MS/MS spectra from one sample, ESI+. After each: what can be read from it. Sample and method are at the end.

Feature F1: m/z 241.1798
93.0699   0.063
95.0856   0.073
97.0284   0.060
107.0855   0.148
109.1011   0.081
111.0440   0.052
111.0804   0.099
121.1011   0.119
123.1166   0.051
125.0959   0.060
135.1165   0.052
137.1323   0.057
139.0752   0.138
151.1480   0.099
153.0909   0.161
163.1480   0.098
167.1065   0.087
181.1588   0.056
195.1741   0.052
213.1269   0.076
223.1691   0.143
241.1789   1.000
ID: Ion formula C14H25O3+; adduct and structure open. Confidence 1.00. tR 9.1 min.
Peak assignments: 93.0699 C7H9+ loss of C7H16O3; 95.0856 C7H11+ loss of C7H14O3; 97.0284 C5H5O2+ loss of C9H20O; 107.0855 C8H11+ loss of C6H14O3; 109.1011 C8H13+ loss of C6H12O3; 111.0440 C6H7O2+ loss of C8H18O; 111.0804 C7H11O+ loss of C7H14O2; 121.1011 C9H13+ loss of C5H12O3; 123.1166 C9H15+ loss of C5H10O3; 125.0959 C8H13O+ loss of C6H12O2; 135.1165 C10H15+ loss of C4H10O3; 137.1323 C10H17+ loss of C4H8O3; 139.0752 C8H11O2+ loss of C6H14O; 151.1480 C11H19+ loss of C3H6O3; 153.0909 C9H13O2+ loss of C5H12O; 163.1480 C12H19+ loss of C2H6O3; 167.1065 C10H15O2+ loss of C4H10O; 181.1588 C12H21O+ loss of C2H4O2; 195.1741 C13H23O+ loss of CH2O2; 223.1691 C14H23O2+ loss of H2O; 241.1789 C14H25O3+ precursor

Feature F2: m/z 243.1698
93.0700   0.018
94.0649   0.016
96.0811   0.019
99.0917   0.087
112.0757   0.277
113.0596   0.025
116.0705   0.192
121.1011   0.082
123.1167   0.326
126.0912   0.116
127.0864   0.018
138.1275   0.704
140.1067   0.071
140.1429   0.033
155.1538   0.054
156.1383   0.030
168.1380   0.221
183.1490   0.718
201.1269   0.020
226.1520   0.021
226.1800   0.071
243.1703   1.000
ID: Ion C12H23N2O3+, likely [M+H]+ of C12H22N2O3; structure open. Confidence 0.87. tR 4.9 min.
Peak assignments: 99.0917 C5H11N2+ loss of C7H12O3; 112.0757 C6H10NO+ loss of C6H13NO2; 116.0705 C5H10NO2+ loss of C7H13NO; 121.1011 C9H13+ loss of C3H10N2O3; 123.1167 C9H15+ loss of C3H8N2O3; 126.0912 C7H12NO+ loss of C5H11NO2; 138.1275 C9H16N+ loss of C3H7NO3; 140.1067 C8H14NO+ loss of C4H9NO2; 140.1429 C9H18N+ loss of C3H5NO3; 155.1538 C9H19N2+ loss of C3H4O3; 156.1383 C9H18NO+ loss of C3H5NO2; 168.1380 C10H18NO+ loss of C2H5NO2; 183.1490 C10H19N2O+ loss of C2H4O2; 243.1703 C12H23N2O3+ precursor

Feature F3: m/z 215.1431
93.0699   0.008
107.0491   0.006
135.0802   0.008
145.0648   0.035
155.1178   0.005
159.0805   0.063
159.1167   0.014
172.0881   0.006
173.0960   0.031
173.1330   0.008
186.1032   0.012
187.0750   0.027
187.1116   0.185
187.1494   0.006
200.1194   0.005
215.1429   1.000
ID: Ion formula C15H19O+; adduct and structure open. Confidence 1.00. tR 10.4 min.
Peak assignments: 93.0699 C7H9+ loss of C8H10O; 135.0802 C9H11O+ loss of C6H8; 145.0648 C10H9O+ loss of C5H10; 159.0805 C11H11O+ loss of C4H8; 159.1167 C12H15+ loss of C3H4O; 173.0960 C12H13O+ loss of C3H6; 173.1330 C13H17+ loss of C2H2O; 187.1116 C13H15O+ loss of C2H4; 215.1429 C15H19O+ precursor

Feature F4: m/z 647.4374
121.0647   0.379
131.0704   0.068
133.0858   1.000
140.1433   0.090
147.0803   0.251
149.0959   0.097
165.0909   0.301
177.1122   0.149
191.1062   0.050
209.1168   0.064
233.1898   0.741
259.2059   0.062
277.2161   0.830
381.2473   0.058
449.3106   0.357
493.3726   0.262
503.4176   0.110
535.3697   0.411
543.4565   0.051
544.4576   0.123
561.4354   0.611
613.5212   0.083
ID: Ion C34H63O11+, likely [M+H]+ of C34H62O11; structure open. Confidence 0.92. tR 14.0 min.
Peak assignments: 121.0647 C8H9O+; 131.0704 C6H11O3+; 133.0858 C6H13O3+; 147.0803 C10H11O+; 149.0959 C10H13O+; 165.0909 C10H13O2+; 177.1122 C8H17O4+; 191.1062 C12H15O2+; 209.1168 C12H17O3+; 233.1898 C16H25O+; 259.2059 C18H27O+; 277.2161 C18H29O2+; 381.2473 C18H37O8+; 449.3106 C23H45O8+ loss of C11H18O3; 493.3726 C26H53O8+ loss of C8H10O3; 561.4354 C31H61O8+ loss of C3H2O3
Structure candidates for C34H62O11 [M+H]+, most likely first: Oxtoxynol-10, CC(C)(C)CC(C)(C)c1ccc(OCCOCCOCCOCCOCCOCCOCCOCCOCCOCCO)cc1 0.45; CCCCCCCCc1ccc(OCCOCCOCCOCCOCCOCCOCCOCCOCCOCCO)cc1 0.10; CC(C)(C)CC(C)(C)c1ccccc1OCCOCCOCCOCCOCCOCCOCCOCCOCCOCCO 0.04; not listed 0.41

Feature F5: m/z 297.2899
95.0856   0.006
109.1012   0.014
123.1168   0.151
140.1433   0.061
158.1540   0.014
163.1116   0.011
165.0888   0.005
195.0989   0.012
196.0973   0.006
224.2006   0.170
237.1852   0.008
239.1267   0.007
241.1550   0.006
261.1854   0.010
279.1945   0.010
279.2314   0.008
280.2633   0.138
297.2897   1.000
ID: Ion C18H37N2O+, likely [M+H]+ of C18H36N2O; structure open. Confidence 0.91. tR 7.1 min.
Peak assignments: 109.1012 C8H13+ loss of C10H24N2O; 123.1168 C9H15+ loss of C9H22N2O; 140.1433 C9H18N+ loss of C9H19NO; 158.1540 C9H20NO+ loss of C9H17N; 163.1116 C11H15O+ loss of C7H22N2; 224.2006 C14H26NO+ loss of C4H11N; 280.2633 C18H34NO+ loss of NH3; 297.2897 C18H37N2O+ precursor
Structure candidates for C18H36N2O [M+H]+, most likely first: N-(2,2,6,6-tetramethylpiperidin-4-yl)nonanamide, CCCCCCCCC(=O)NC1CC(C)(C)NC(C)(C)C1 0.13; not listed 0.87

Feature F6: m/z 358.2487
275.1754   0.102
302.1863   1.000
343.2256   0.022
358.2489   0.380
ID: Ion C21H32N3O2+, likely [M+H]+ of C21H31N3O2; structure open. Confidence 0.97. tR 8.0 min.
Peak assignments: 275.1754 C16H23N2O2+ loss of C5H9N; 302.1863 C17H24N3O2+ loss of C4H8; 358.2489 C21H32N3O2+ precursor

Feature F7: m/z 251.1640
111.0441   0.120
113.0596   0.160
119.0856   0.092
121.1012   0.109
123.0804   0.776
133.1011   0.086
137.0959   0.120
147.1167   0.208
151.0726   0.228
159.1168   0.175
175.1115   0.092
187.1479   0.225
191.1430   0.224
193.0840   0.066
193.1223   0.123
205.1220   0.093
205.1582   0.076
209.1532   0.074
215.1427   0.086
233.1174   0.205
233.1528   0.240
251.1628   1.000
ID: Ion C15H23O3+, likely [M+H]+ of C15H22O3; structure open. Confidence 0.92. tR 5.1 min.
Peak assignments: 111.0441 C6H7O2+ loss of C9H16O; 113.0596 C6H9O2+ loss of C9H14O; 119.0856 C9H11+ loss of C6H12O3; 121.1012 C9H13+ loss of C6H10O3; 123.0804 C8H11O+ loss of C7H12O2; 133.1011 C10H13+ loss of C5H10O3; 137.0959 C9H13O+ loss of C6H10O2; 147.1167 C11H15+ loss of C4H8O3; 159.1168 C12H15+ loss of C3H8O3; 175.1115 C12H15O+ loss of C3H8O2; 187.1479 C14H19+ loss of CH2O2 + H2O; 191.1430 C13H19O+ loss of C2H4O2; 193.1223 C12H17O2+ loss of C3H6O; 205.1220 C13H17O2+ loss of C2H6O; 205.1582 C14H21O+ loss of CH2O2; 209.1532 C13H21O2+ loss of C2H2O; 215.1427 C15H19O+ loss of 2 H2O; 233.1528 C15H21O2+ loss of H2O; 251.1628 C15H23O3+ precursor

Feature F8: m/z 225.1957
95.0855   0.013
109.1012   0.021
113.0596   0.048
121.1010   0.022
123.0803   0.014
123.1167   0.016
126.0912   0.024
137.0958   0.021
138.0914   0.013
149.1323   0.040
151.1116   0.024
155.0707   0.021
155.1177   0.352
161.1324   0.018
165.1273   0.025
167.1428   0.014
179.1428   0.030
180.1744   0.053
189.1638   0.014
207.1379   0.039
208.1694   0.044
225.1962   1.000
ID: Ion C13H25N2O+, likely [M+H]+ of C13H24N2O; structure open. Confidence 0.82. tR 6.3 min.
Peak assignments: 109.1012 C8H13+ loss of C5H12N2O; 121.1010 C9H13+ loss of C4H12N2O; 123.0803 C8H11O+ loss of C5H14N2; 123.1167 C9H15+ loss of C4H10N2O; 126.0912 C7H12NO+ loss of C6H13N; 137.0958 C9H13O+ loss of C4H12N2; 149.1323 C11H17+ loss of C2H8N2O; 151.1116 C10H15O+ loss of C3H10N2; 155.1177 C8H15N2O+ loss of C5H10; 161.1324 C12H17+ loss of CH8N2O; 165.1273 C11H17O+ loss of C2H8N2; 167.1428 C11H19O+ loss of C2H6N2; 179.1428 C12H19O+ loss of CH6N2; 180.1744 C12H22N+ loss of CH3NO; 208.1694 C13H22NO+ loss of NH3; 225.1962 C13H25N2O+ precursor

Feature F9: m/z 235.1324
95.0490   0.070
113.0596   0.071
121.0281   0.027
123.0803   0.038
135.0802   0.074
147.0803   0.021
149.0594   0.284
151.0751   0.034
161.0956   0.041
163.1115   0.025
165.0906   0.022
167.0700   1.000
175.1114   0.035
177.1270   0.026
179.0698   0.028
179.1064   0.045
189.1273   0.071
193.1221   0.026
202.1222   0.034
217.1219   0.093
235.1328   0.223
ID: Ion formula C14H19O3+; adduct and structure open. Confidence 0.99. tR 8.0 min.
Peak assignments: 95.0490 C6H7O+ loss of C8H12O2; 113.0596 C6H9O2+ loss of C8H10O; 135.0802 C9H11O+ loss of C5H8O2; 149.0594 C9H9O2+ loss of C5H10O; 161.0956 C11H13O+ loss of C3H6O2; 167.0700 C9H11O3+ loss of C5H8; 179.1064 C11H15O2+ loss of C3H4O; 189.1273 C13H17O+ loss of CH2O2; 217.1219 C14H17O2+ loss of H2O; 235.1328 C14H19O3+ precursor

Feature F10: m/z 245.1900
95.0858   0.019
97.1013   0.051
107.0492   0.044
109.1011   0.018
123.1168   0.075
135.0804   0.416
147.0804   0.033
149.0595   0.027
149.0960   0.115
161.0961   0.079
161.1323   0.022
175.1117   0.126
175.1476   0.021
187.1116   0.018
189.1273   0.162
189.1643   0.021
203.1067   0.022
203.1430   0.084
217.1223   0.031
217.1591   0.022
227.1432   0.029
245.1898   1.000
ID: Ion formula C17H25O+; adduct and structure open. Confidence 0.93. tR 14.0 min.
Peak assignments: 95.0858 C7H11+ loss of C10H14O; 97.1013 C7H13+ loss of C10H12O; 107.0492 C7H7O+ loss of C10H18; 109.1011 C8H13+ loss of C9H12O; 123.1168 C9H15+ loss of C8H10O; 135.0804 C9H11O+ loss of C8H14; 147.0804 C10H11O+ loss of C7H14; 149.0960 C10H13O+ loss of C7H12; 161.0961 C11H13O+ loss of C6H12; 161.1323 C12H17+ loss of C5H8O; 175.1117 C12H15O+ loss of C5H10; 175.1476 C13H19+ loss of C4H6O; 187.1116 C13H15O+ loss of C4H10; 189.1273 C13H17O+ loss of C4H8; 189.1643 C14H21+ loss of C3H4O; 203.1430 C14H19O+ loss of C3H6; 217.1591 C15H21O+ loss of C2H4; 245.1898 C17H25O+ precursor

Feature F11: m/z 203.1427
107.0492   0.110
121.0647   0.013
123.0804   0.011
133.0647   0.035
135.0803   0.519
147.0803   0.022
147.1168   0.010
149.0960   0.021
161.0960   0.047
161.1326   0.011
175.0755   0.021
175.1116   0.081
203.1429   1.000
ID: Ion formula C14H19O+; adduct and structure open. Confidence 0.99. tR 10.6 min.
Peak assignments: 107.0492 C7H7O+ loss of C7H12; 133.0647 C9H9O+ loss of C5H10; 135.0803 C9H11O+ loss of C5H8; 147.0803 C10H11O+ loss of C4H8; 149.0960 C10H13O+ loss of C4H6; 161.0960 C11H13O+ loss of C3H6; 175.1116 C12H15O+ loss of C2H4; 203.1429 C14H19O+ precursor

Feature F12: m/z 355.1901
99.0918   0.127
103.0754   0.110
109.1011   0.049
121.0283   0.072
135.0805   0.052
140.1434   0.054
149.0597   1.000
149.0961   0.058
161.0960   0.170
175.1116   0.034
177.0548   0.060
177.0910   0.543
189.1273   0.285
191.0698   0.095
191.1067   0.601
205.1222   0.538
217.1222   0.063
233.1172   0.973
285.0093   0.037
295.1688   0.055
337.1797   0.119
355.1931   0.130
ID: Ion formula C22H27O4+; adduct and structure open. Confidence 1.00. tR 12.8 min.
Peak assignments: 103.0754 C5H11O2+; 109.1011 C8H13+; 121.0283 C7H5O2+; 135.0805 C9H11O+; 149.0597 C9H9O2+; 149.0961 C10H13O+; 161.0960 C11H13O+ loss of C11H14O3; 177.0548 C10H9O3+ loss of C12H18O; 177.0910 C11H13O2+ loss of C11H14O2; 189.1273 C13H17O+ loss of C9H10O3; 191.0698 C11H11O3+ loss of C11H16O; 191.1067 C12H15O2+ loss of C10H12O2; 205.1222 C13H17O2+ loss of C9H10O2; 217.1222 C14H17O2+ loss of C8H10O2; 233.1172 C14H17O3+ loss of C8H10O; 295.1688 C20H23O2+ loss of C2H4O2; 337.1797 C22H25O3+ loss of H2O; 355.1931 C22H27O4+ precursor

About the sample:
Organism: Homo sapiens
Mass spectrometer: LTQ Orbitrap Velos
Preparation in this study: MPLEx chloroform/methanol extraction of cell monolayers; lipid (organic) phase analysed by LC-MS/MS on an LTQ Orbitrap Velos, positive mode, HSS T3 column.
Treatment: mock infection
Method: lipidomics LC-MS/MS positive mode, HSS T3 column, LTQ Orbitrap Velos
Time: 24 h
Material: primary human airway epithelial cells
Title: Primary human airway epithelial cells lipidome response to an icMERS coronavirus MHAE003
